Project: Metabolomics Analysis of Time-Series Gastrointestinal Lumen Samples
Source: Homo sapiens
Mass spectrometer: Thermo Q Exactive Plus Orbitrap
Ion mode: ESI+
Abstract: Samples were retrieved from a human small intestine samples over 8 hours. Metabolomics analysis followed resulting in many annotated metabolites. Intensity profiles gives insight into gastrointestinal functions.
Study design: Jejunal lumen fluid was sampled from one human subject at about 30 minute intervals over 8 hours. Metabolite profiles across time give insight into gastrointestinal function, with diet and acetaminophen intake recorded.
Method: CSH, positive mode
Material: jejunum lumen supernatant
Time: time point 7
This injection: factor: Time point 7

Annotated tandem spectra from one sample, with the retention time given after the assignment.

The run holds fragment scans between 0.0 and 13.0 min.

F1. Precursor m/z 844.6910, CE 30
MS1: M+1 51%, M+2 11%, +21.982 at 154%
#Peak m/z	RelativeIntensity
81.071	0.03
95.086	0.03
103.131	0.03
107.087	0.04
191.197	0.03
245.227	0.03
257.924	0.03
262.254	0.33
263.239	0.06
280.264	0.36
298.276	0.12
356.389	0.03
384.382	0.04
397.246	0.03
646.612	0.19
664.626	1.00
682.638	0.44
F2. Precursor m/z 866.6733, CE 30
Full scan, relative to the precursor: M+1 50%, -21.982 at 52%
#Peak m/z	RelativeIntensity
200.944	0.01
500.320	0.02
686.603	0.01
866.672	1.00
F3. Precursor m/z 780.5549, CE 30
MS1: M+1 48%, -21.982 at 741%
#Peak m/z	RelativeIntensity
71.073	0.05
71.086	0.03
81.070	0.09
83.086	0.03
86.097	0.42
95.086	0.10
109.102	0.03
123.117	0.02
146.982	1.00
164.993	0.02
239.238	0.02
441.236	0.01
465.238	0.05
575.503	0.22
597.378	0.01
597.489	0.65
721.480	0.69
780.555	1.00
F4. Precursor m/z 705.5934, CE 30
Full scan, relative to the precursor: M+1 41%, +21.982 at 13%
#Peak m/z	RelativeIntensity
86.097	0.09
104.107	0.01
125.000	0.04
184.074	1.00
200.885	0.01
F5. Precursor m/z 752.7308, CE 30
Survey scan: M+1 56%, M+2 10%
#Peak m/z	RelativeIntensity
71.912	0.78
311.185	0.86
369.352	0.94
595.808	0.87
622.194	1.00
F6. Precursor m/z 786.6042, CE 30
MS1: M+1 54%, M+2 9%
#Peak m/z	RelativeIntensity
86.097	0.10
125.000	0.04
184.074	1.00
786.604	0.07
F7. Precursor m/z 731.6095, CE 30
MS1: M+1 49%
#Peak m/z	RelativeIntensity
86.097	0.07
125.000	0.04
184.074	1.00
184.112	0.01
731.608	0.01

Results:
F1 (844.6910): C48H94NO10+; most likely C48H93NO10 as [M+H]+. No structure assigned. Likely class: Sphingolipids. Estimated probability 0.99. Eluted at 7.0 min.
Annotated peaks: 682.638 C42H84NO5+ loss of C6H10O5; 664.626 C42H82NO4+ loss of C6H12O6; 298.276 C18H36NO2+; 280.264 C18H34NO+; 263.239 C18H31O+; 262.254 C18H32N+
F2 (866.6733): [M+Na]+ of HexCer 42:1;O4, C48H93NO10. This ion alone may not settle the call. Eluted at 7.0 min.
Annotated peaks: 866.672 precursor; 500.320 C24H47NNaO8+
F3 (780.5549): C42H80NNaO8P+; most likely C42H80NO8P as [M+Na]+. No structure assigned. Likely class: Glycerophospholipids. Eluted at 5.1 min.
Annotated peaks: 780.555 precursor; 721.480 C39H71NaO8P+ loss of C3H9N; 575.503 C35H68NaO4+; 465.238 C23H39NaO6P+; 146.982 C2H5NaO4P+; 95.086 C7H11+; 86.097 C5H12N+; 81.070 C6H9+
F4 (705.5934): Fragments are those of a sphingomyelin. Mass fits SM 34:0;O2, C39H81N2O6P, as [M+H]+. Sum composition; the individual chains are not resolved. Eluted at 5.1 min.
Annotated peaks: 184.074 C5H15NO4P+; 125.000 C2H6O4P+; 86.097 C5H12N+
F5 (752.7308): Lipid: CE 24:1 (C51H90O2, [M+NH4]+). The chain is known only by its carbons and double bonds. Eluted at 11.8 min.
Annotated peaks: 369.352 C27H45+
F6 (786.6042): Ion formula C44H85NO8P+; adduct and structure open. Likely class: Glycerophospholipids. Eluted at 5.8 min.
Annotated peaks: 786.604 precursor; 184.074 C5H15NO4P+; 125.000 C2H6O4P+; 86.097 C5H12N+
F7 (731.6095): Ion formula C41H84N2O6P+; adduct and structure open. Estimated probability 1.00. Eluted at 5.4 min.
Annotated peaks: 731.608 precursor; 184.074 C5H15NO4P+; 125.000 C2H6O4P+; 86.097 C5H12N+
